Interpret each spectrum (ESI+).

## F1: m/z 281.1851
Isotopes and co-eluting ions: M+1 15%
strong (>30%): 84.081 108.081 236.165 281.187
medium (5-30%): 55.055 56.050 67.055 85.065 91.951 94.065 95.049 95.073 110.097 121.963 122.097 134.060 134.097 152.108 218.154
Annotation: Ion formula probably C15H25N2O3+. tR 471 s. CE 53.

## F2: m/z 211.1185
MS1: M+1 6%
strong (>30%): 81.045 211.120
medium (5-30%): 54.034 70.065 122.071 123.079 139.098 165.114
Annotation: Fragment formulas: 165.114 C8H13N4+, 122.071 C6H8N3+, 81.045 C4H5N2+, 54.034 C3H4N+. Ion C9H15N4O2+, likely [M+H]+ of C9H14N4O2; structure open. Likely class: Diazines. tR 481 s. CE 53.
Candidates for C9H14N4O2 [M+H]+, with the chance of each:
Cc1ncc(CNC(=O)C(C)O)c(N)n1 (in silico): 0.19
something else: 0.81

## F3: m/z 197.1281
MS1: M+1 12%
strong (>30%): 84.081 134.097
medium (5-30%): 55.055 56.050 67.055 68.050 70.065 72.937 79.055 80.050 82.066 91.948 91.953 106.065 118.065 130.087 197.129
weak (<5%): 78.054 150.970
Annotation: Fragment formulas: 134.097 C9H12N+, 84.081 C5H10N+. Composition C10H17N2O2+; not identified further. Likely class: Carboxylic acids and derivatives. tR 491 s. CE 53.

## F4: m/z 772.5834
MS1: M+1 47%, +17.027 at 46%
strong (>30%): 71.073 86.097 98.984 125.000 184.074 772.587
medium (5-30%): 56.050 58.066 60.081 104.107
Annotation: Fragment formulas: 184.074 C5H15NO4P+, 125.000 C2H6O4P+, 98.984 H4O4P+, 86.097 C5H12N+. Composition C43H83NO8P+; not identified further. Likely class: Glycerophospholipids. tR 501 s. CE 53.

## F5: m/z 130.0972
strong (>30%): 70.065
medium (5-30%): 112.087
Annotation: Assigned ions: 112.087 C5H10N3+, 70.065 C4H8N+. Ion C5H12N3O+, likely [M+H]+ of C5H11N3O; structure open. tR 521 s. CE 53.
Candidates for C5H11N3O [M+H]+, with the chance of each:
4-guanidinobutanal, N=C(N)NCCCC=O: 0.30
2-hydroxypyrrolidine-1-carboximidamide, N=C(N)N1CCCC1O: 0.15
something else: 0.55

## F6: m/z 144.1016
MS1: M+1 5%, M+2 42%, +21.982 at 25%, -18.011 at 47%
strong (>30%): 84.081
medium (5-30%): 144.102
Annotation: Composition C7H14NO2+; not identified further. tR 563 s. CE 53.

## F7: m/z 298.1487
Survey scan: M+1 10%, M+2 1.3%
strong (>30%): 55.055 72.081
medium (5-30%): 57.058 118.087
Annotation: Main product ions: 118.087 C5H12NO2+, 72.081 C4H10N+, 55.055 C4H7+. Precursor ion composition C11H24NO8+; no structure assigned. tR 576 s. CE 53.

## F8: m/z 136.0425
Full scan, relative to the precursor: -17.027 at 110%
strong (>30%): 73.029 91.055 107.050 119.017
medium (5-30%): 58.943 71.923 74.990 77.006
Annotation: Assigned ions: 119.017 C4H7O2S+, 77.006 C2H5OS+, 74.990 C2H3OS+, 73.029 C3H5O2+. Composition C4H10NO2S+; not identified further. Likely class: Carboxylic acids and derivatives. tR 586 s. CE 53.

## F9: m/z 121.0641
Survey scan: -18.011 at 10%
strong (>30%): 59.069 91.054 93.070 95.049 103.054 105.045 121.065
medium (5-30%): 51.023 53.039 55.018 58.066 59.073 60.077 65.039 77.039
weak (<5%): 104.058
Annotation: Assigned ions: 103.054 C8H7+, 95.049 C6H7O+, 93.070 C7H9+, 91.054 C7H7+. Composition C8H9O+; not identified further. tR 605 s. CE 53.

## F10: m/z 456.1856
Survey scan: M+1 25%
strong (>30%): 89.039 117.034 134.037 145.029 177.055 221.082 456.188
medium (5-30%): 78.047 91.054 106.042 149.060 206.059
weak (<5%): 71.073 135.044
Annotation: Assigned ions: 221.082 C12H13O4+, 177.055 C10H9O3+, 149.060 C9H9O2+, 145.029 C9H5O2+, 117.034 C8H5O+, 89.039 C7H5+. The ion is best explained as C21H30NO10+. tR 621 s. CE 53.

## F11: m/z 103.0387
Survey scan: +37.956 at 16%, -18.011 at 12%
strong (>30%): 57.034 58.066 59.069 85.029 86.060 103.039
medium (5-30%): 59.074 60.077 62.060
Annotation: Peaks explained: 85.029 C4H5O2+, 57.034 C3H5O+. Composition C4H7O3+; not identified further. Possibly formed in the source. tR 651 s. CE 53.

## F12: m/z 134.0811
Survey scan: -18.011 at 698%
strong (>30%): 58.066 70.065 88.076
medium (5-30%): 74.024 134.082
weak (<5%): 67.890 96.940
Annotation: Main product ions: 88.076 C4H10NO+, 58.066 C3H8N+. Ion C5H12NO3+, likely [M+H]+ of C5H11NO3; structure open. Likely class: Carboxylic acids and derivatives. tR 657 s. CE 53.

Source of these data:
Organism: Rattus norvegicus
Instrument: Thermo Q Exactive Orbitrap
Material: serum
Health: control (group housed)
Treatment: fluoxetine
Time: 3 weeks treatment
Dose: 15 mg/kg/day
Run details: group: Control
Study: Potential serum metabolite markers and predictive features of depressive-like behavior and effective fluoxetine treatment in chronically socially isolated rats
